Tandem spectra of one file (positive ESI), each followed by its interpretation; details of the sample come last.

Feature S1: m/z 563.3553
* 97.027  29
* 105.069  33
* 107.086  25
* 127.038  34
* 128.042  29
* 131.086  29
* 133.102  41
* 145.050  46 = C6H9O4+
* 146.103  27
* 147.116  87
* 159.115  86
* 161.131  241
* 162.136  66
* 173.130  65
* 185.132  23
* 199.152  22
* 201.121  20
* 213.166  23
* 255.210  1000
* 256.213  186
* 257.218  27
* 273.220  141 = C19H29O+
* 274.222  39
* 416.348  81
* 435.273  459 = C25H39O6+
* 436.276  162
* 437.280  24
* 521.270  20
* 528.767  23
* 563.355  76 = C32H51O8+ (precursor)
Annotation: Composition C32H51O8+; not identified further. Class: Steroids and steroid derivatives. Confidence 0.98. tR 218 s.

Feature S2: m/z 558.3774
* 107.084  13
* 114.091  39 = C6H12NO+
* 119.085  21 = C9H11+
* 126.127  28 = C8H16N+
* 131.083  13
* 145.100  20 = C11H13+
* 147.116  29
* 149.095  13 = C10H13O+
* 151.111  22 = C10H15O+
* 159.114  20
* 161.132  107
* 173.132  14 = C13H17+
* 199.146  15
* 245.148  13
* 255.210  169
* 256.212  36
* 415.246  99 = C25H35O5+
* 416.250  17
* 416.350  77 = C27H46NO2+
* 417.360  46
* 440.350  18 = C29H46NO2+
* 458.359  33
* 540.366  81 = C33H50NO5+ (H2O lost)
* 541.363  51
* 555.332  18
* 558.378  1000 = C33H52NO6+ (precursor)
Annotation: Ion C33H52NO6+, likely [M+H]+ of C33H51NO6; structure open. Class: Steroids and steroid derivatives. Confidence 0.97. tR 254 s.

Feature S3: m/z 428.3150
* 105.071  10 = C8H9+
* 114.091  20 = C6H12NO+
* 126.128  15 = C8H16N+
* 127.038  10 = C6H7O3+
* 131.086  30 = C10H11+
* 134.094  10
* 136.111  11 = C9H14N+
* 143.085  10 = C11H11+
* 145.100  20 = C11H13+
* 147.116  17
* 161.131  23
* 173.096  26 = C12H13O+
* 175.111  134 = C12H15O+
* 176.116  29
* 185.130  11
* 227.178  12 = C17H23+
* 238.169  47
* 239.178  116 = C18H23+
* 240.183  15
* 255.207  17
* 267.174  43 = C19H23O+
* 268.178  15
* 271.204  41 = C19H27O+
* 273.221  38 = C19H29O+
* 355.261  19 = C24H35O2+ (C3H7NO lost)
* 398.344  12
* 408.325  40
* 409.329  22
* 410.303  108 = C27H40NO2+ (H2O lost)
* 411.307  56
* 412.318  116
* 413.322  16
* 416.350  82
* 417.356  24
* 426.336  58
* 428.315  1000 = C27H42NO3+ (precursor)
Annotation: Composition C27H42NO3+; not identified further. Class: Steroids and steroid derivatives. Confidence 0.99. tR 247 s.

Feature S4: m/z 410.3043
* 107.084  8
* 114.091  15 = C6H12NO+
* 123.079  6
* 124.112  11 = C8H14N+
* 126.128  25 = C8H16N+
* 143.085  6
* 147.118  6
* 151.110  7
* 161.097  7
* 173.096  31 = C12H13O+
* 174.099  6
* 183.119  8
* 209.124  7
* 211.148  12 = C16H19+
* 213.126  13 = C15H17O+
* 223.145  12
* 227.141  8
* 228.152  9
* 249.165  10 = C19H21+
* 251.178  9 = C19H23+
* 267.174  220 = C19H23O+
* 268.177  53
* 269.187  10
* 270.192  8
* 297.224  10
* 392.293  117 = C27H38NO+ (H2O lost)
* 393.294  34
* 394.305  16
* 410.305  1000 = C27H40NO2+ (precursor)
Annotation: Composition C27H40NO2+; not identified further. Class: Steroids and steroid derivatives. Confidence 0.99. tR 250 s.

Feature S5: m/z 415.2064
* 167.071  42 = C9H11O3+
* 219.098  1000 = C11H16NaO3+
* 220.102  105
* 221.111  57
* 237.107  118
* 413.211  60
Annotation: Composition C22H32NaO6+; not identified further. Class: Pyrans. Confidence 0.98. tR 155 s.

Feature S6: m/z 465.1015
* 145.048  103
* 269.132  49
* 303.048  1000 = C15H11O7+
* 304.052  170
* 446.321  60
* 447.334  47
Annotation: Composition C21H21O12+; not identified further. Confidence 1.00. tR 167 s.

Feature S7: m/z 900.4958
* 109.099  12
* 114.091  19 = C6H12NO+
* 121.102  14 = C9H13+
* 124.114  17
* 126.128  18 = C8H16N+
* 127.039  46 = C6H7O3+
* 133.101  12 = C10H13+
* 142.121  12
* 143.084  12 = C11H11+
* 144.137  13
* 145.050  101 = C6H9O4+
* 147.116  25
* 149.131  10
* 151.113  11
* 157.101  32 = C12H13+
* 159.117  13 = C12H15+
* 163.059  36 = C6H11O5+
* 171.116  13 = C13H15+
* 253.194  201 = C19H25+
* 254.197  43
* 255.211  10
* 271.204  53 = C19H27O+
* 272.207  11
* 378.315  20 = C27H40N+
* 379.309  12
* 396.323  81
* 397.325  21
* 414.335  120 = C27H44NO2+
* 415.339  26
* 558.380  11
* 576.390  32 = C33H54NO7+
* 738.438  12 = C39H64NO12+
* 882.486  101 = C45H72NO16+ (H2O lost)
* 883.488  44
* 884.490  19
* 900.496  1000 = C45H74NO17+ (precursor)
Annotation: Ion C45H74NO17+, likely [M+H]+ of C45H73NO17; structure open. Class: Steroids and steroid derivatives. Confidence 0.98. tR 203 s.
Structure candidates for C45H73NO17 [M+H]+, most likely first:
CC1CCC2(NC1)OC1CC3C4CC=C5CC(OC6OC(CO)C(OC7OC(CO)C(O)C(O)C7OC7OC(CO)C(O)C(O)C7O)C(O)C6O)CCC5(C)C4CCC3(C)C1C2C (in silico) 8%
CC1CCC2(NC1)OC1CC3C4CC=C5CC(OC6OC(CO)C(O)C(OC7OC(CO)C(O)C(O)C7O)C6OC6OC(CO)C(O)C(O)C6O)CCC5(C)C4CCC3(C)C1C2C (in silico) 6%
CC1CCC2(NC1)OC1CC3C4CC=C5CC(OC6OC(CO)C(O)C(OC7OC(CO)C(O)C(O)C7O)C6OC6OC(C)C(O)C(O)C6(O)O)CCC5(C)C4CCC3(C)C1C2C 3%
not listed 83%

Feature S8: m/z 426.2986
* 143.085  53 = C11H11+
* 145.101  54 = C11H13+
* 149.091  59
* 157.099  51
* 255.208  49
* 267.173  96 = C19H23O+
* 269.188  62 = C19H25O+
* 283.169  134 = C19H23O2+
* 284.175  45
* 285.182  70 = C19H25O2+
* 408.289  167 = C27H38NO2+ (H2O lost)
* 410.303  131
* 412.315  61
* 416.351  70
* 417.359  42
* 424.286  57
* 426.299  1000 = C27H40NO3+ (precursor)
Annotation: Tentative composition C27H40NO3+. Confidence 0.76. tR 230 s.

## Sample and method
Organism or sample type: Solanum lycopersicum
Mass spectrometer: maXis
This injection: material: dead petiole; method: maXis QTOF, C18, positive mode
Title: 3D Nightshade MaXis
Accession: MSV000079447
